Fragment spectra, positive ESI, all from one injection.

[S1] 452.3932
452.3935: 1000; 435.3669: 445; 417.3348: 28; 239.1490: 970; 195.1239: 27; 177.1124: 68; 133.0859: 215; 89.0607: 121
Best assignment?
Ion C24H54NO6+, likely [M+NH4]+ of C24H50O6; structure open. Likely class: Organooxygen compounds. Estimated probability 0.98. RT = 148 s.
Candidates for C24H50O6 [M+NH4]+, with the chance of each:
- CCCCCCCCCCCCCCOCCOCCOCCOCCOCCO 0.43
- CCCCCCCCCCCCC(C)OCCOCCOCCOCCOCCO (in silico) 0.05
- none of these 0.52
Peak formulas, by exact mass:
- m/z 239.1490 C10H23O6+
- m/z 435.3669 C24H51O6+ (loss of NH3)
- m/z 452.3935 C24H54NO6+ precursor

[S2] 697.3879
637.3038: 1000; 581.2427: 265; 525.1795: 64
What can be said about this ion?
Unassigned. RT = 156 s

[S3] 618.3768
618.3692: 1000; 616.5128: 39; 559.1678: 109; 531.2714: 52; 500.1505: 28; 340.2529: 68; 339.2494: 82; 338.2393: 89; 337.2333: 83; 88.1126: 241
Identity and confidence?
Unassigned. RT = 159 s

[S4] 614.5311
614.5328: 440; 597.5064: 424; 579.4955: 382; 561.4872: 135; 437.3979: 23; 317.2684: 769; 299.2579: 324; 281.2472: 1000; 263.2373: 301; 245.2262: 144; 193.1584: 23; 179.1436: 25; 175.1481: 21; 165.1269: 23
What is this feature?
Ion C36H72NO6+, likely [M+NH4]+ of C36H68O6; structure open. Estimated probability 0.91. RT = 172 s.
Peak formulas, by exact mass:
- m/z 245.2262 C18H29+
- m/z 263.2373 C18H31O+
- m/z 281.2472 C18H33O2+
- m/z 299.2579 C18H35O3+
- m/z 317.2684 C18H37O4+
- m/z 561.4872 C36H65O4+ (loss of 2 H2O + NH3)
- m/z 579.4955 C36H67O5+ (loss of H2O + NH3)
- m/z 597.5064 C36H69O6+ (loss of NH3)
- m/z 614.5328 C36H72NO6+ precursor

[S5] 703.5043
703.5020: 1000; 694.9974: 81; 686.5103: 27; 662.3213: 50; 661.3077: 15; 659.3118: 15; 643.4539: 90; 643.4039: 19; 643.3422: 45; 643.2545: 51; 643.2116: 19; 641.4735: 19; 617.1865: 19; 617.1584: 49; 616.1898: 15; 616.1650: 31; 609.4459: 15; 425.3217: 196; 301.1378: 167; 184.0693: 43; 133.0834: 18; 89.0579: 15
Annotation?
No annotation. RT = 206 s

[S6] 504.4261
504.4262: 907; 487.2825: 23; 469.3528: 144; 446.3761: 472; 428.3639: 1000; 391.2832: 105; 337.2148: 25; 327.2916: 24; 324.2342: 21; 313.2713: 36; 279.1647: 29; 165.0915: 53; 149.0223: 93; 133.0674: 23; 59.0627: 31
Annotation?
Unassigned. RT = 215 s

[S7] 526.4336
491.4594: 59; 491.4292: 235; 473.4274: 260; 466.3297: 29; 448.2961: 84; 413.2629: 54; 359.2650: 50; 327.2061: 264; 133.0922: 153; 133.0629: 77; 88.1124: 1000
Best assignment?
Unknown. RT = 233 s

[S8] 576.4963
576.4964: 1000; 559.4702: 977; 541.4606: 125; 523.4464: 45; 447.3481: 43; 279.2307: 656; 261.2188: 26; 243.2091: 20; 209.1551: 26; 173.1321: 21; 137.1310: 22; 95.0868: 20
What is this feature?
Ion C36H66NO4+, likely [M+NH4]+ of C36H62O4; structure open. Likely class: Fatty Acyls. Estimated probability 0.98. RT = 242 s.
Peak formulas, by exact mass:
- m/z 279.2307 C18H31O2+
- m/z 447.3481 C28H47O4+
- m/z 541.4606 C36H61O3+ (loss of H2O + NH3)
- m/z 559.4702 C36H63O4+ (loss of NH3)
- m/z 576.4964 C36H66NO4+ precursor

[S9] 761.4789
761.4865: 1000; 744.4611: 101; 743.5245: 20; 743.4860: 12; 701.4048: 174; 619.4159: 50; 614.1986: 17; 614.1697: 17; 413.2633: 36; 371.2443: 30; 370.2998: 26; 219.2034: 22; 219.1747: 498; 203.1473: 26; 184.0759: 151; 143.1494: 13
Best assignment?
Unassigned. RT = 250 s

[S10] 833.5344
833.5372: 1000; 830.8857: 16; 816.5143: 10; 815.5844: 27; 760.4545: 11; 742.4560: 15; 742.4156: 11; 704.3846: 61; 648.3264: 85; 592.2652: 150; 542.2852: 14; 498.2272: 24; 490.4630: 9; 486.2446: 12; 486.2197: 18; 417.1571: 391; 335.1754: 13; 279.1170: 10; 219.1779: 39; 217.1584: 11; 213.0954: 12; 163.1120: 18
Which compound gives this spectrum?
Unknown. RT = 273 s

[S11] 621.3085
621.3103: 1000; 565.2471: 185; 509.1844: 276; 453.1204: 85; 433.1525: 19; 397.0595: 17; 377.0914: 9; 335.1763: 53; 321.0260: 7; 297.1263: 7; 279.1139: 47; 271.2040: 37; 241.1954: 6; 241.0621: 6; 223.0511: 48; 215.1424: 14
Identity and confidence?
Ion C33H51O7P2+, likely [M+H]+ of C33H50O7P2; structure open. Likely class: Benzene and substituted derivatives. Estimated probability 0.94. RT = 274 s.
Candidates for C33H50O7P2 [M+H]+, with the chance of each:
- CC(C)(C)c1ccc(OP2OCC3(CO2)COP(=O)(Oc2ccc(C(C)(C)C)cc2C(C)(C)C)OC3)c(C(C)(C)C)c1 0.30
- CC(C)(C)c1ccc(OP2(=O)OCC3(CO2)COP(=O)(c2ccc(C(C)(C)C)cc2C(C)(C)C)OC3)c(C(C)(C)C)c1 (in silico) 0.04
- none of these 0.66
Peak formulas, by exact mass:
- m/z 215.1424 C15H19O+
- m/z 271.2040 C19H27O+
- m/z 397.0595 C17H19O7P2+
- m/z 433.1525 C19H31O7P2+
- m/z 453.1204 C21H27O7P2+
- m/z 509.1844 C25H35O7P2+
- m/z 565.2471 C29H43O7P2+ (loss of C4H8)
- m/z 621.3103 C33H51O7P2+ precursor

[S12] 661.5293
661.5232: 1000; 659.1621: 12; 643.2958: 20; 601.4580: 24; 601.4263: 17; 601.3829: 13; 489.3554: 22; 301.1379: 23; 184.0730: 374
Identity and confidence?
Ion C36H74N2O6P+, likely [M+H]+ of C36H73N2O6P; structure open. Likely class: Sphingolipids. Estimated probability 0.96. RT = 287 s.
Peak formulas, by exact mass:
- m/z 184.0730 C5H15NO4P+
- m/z 601.4580 C34H66O6P+ (loss of C2H8N2)
- m/z 661.5232 C36H74N2O6P+ precursor

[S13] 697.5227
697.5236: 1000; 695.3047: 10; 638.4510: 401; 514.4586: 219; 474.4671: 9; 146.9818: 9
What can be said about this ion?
Lipid SM 32:1;O2 (C37H75N2O6P, [M+Na]+); chains and positions are not fixed. Estimated probability 0.96. RT = 305 s.
Peak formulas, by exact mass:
- m/z 638.4510 C34H66NNaO6P+ (loss of C3H9N)
- m/z 697.5236 C37H75N2NaO6P+ precursor

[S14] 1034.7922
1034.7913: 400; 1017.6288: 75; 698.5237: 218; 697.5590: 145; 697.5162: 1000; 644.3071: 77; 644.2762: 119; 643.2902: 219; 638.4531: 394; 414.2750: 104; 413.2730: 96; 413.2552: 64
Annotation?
Unknown. RT = 309 s

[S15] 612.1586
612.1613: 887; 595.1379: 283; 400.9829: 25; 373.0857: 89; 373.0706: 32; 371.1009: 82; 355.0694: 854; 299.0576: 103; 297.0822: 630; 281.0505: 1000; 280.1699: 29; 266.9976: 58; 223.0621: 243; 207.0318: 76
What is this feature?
Unassigned. RT = 315 s

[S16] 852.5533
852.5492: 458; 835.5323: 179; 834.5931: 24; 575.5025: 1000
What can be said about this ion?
Ion C43H83NO13P+, likely [M+NH4]+ of C43H79O13P; structure open. Likely class: Glycerophospholipids. Estimated probability 0.97. RT = 318 s.
Peak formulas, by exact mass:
- m/z 575.5025 C37H67O4+
- m/z 835.5323 C43H80O13P+ (loss of NH3)

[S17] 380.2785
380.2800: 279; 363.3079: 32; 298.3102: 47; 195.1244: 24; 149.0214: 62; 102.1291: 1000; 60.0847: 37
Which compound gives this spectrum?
Unknown. RT = 325 s

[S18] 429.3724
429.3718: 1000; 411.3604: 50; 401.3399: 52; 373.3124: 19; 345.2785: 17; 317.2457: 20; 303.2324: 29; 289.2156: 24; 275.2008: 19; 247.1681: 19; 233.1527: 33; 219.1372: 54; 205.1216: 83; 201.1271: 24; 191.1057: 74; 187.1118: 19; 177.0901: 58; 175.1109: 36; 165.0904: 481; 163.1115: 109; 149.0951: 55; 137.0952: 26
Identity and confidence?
Composition C29H49O2+; not identified further. Likely class: Prenol lipids. Estimated probability 0.99. RT = 327 s.
Peak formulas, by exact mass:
- m/z 137.0952 C9H13O+
- m/z 149.0951 C10H13O+
- m/z 163.1115 C11H15O+
- m/z 165.0904 C10H13O2+
- m/z 175.1109 C12H15O+
- m/z 177.0901 C11H13O2+
- m/z 187.1118 C13H15O+
- m/z 191.1057 C12H15O2+
- m/z 201.1271 C14H17O+
- m/z 205.1216 C13H17O2+
- m/z 219.1372 C14H19O2+
- m/z 233.1527 C15H21O2+
- m/z 289.2156 C19H29O2+
- m/z 303.2324 C20H31O2+
- m/z 317.2457 C21H33O2+
- m/z 373.3124 C25H41O2+ (loss of C4H8)
- m/z 401.3399 C27H45O2+ (loss of C2H4)
- m/z 411.3604 C29H47O+ (loss of H2O)
- m/z 429.3718 C29H49O2+ precursor

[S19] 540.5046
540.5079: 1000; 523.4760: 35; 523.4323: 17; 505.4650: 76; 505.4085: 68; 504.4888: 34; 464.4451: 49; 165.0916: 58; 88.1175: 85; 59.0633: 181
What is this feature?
No annotation. RT = 330 s

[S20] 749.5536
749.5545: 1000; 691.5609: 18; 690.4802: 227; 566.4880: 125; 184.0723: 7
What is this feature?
Ion C41H79N2NaO6P+, likely [M+Na]+ of C41H79N2O6P; structure open. Likely class: Sphingolipids. Estimated probability 0.99. RT = 330 s.
Peak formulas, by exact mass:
- m/z 690.4802 C38H70NNaO6P+ (loss of C3H9N)
- m/z 749.5545 C41H79N2NaO6P+ precursor

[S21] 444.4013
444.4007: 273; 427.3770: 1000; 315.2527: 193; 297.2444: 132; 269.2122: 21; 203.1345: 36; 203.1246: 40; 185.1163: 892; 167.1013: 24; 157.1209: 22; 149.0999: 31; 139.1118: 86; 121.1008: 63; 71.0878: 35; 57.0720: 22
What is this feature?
Ion C26H54NO4+, likely [M+NH4]+ of C26H50O4; structure open. Likely class: Fatty Acyls. Estimated probability 1.00. RT = 332 s.
Candidates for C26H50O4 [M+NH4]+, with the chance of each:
- Dioctyl sebacate, CCCCCCCCOC(=O)CCCCCCCCC(=O)OCCCCCCCC 0.30
- bis (2ethylhexyl) sebacate, CCCCC(CC)COC(=O)CCCCCCCCC(=O)OCC(CC)CCCC 0.09
- bis(6-methylheptyl) decanedioate, CC(C)CCCCCOC(=O)CCCCCCCCC(=O)OCCCCCC(C)C 0.07
- none of these 0.54
Peak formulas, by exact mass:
- m/z 121.1008 C9H13+
- m/z 139.1118 C9H15O+
- m/z 185.1163 C10H17O3+
- m/z 315.2527 C18H35O4+
- m/z 427.3770 C26H51O4+ (loss of NH3)
- m/z 444.4007 C26H54NO4+ precursor

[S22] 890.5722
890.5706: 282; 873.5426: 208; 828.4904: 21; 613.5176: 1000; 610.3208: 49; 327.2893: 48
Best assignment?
Fragments are those of a phosphatidylinositol. Mass fits PI 37:4, C46H81O13P, as [M+NH4]+. RT = 337 s.
Peak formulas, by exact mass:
- m/z 327.2893 C20H39O3+
- m/z 613.5176 C40H69O4+
- m/z 873.5426 C46H82O13P+ (loss of NH3)
- m/z 890.5706 C46H85NO13P+ precursor

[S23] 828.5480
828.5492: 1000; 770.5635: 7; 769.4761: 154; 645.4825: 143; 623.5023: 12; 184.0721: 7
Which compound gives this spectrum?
Ion C46H80NNaO8P+, likely [M+Na]+ of C46H80NO8P; structure open. Likely class: Glycerophospholipids. Estimated probability 0.92. RT = 356 s.
Peak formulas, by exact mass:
- m/z 769.4761 C43H71NaO8P+ (loss of C3H9N)
- m/z 828.5492 C46H80NNaO8P+ precursor

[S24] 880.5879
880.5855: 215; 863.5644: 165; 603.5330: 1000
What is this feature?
Ion C45H87NO13P+, likely [M+NH4]+ of C45H83O13P; structure open. Likely class: Glycerophospholipids. Estimated probability 1.00. RT = 356 s.
Peak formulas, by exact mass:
- m/z 603.5330 C39H71O4+
- m/z 863.5644 C45H84O13P+ (loss of NH3)
- m/z 880.5855 C45H87NO13P+ precursor

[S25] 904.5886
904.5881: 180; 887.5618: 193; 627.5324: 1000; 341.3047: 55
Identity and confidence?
Ion C47H87NO13P+, likely [M+NH4]+ of C47H83O13P; structure open. Likely class: Glycerophospholipids. Estimated probability 0.99. RT = 357 s.
Peak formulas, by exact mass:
- m/z 341.3047 C21H41O3+
- m/z 627.5324 C41H71O4+
- m/z 887.5618 C47H84O13P+ (loss of NH3)
- m/z 904.5881 C47H87NO13P+ precursor

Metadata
Organism or sample type: Homo sapiens
Run details: material: plasma; neuropathy: no neuropathy; method: reversed-phase LC-MS QTOF positive mode; clinical group: Diabetic
Data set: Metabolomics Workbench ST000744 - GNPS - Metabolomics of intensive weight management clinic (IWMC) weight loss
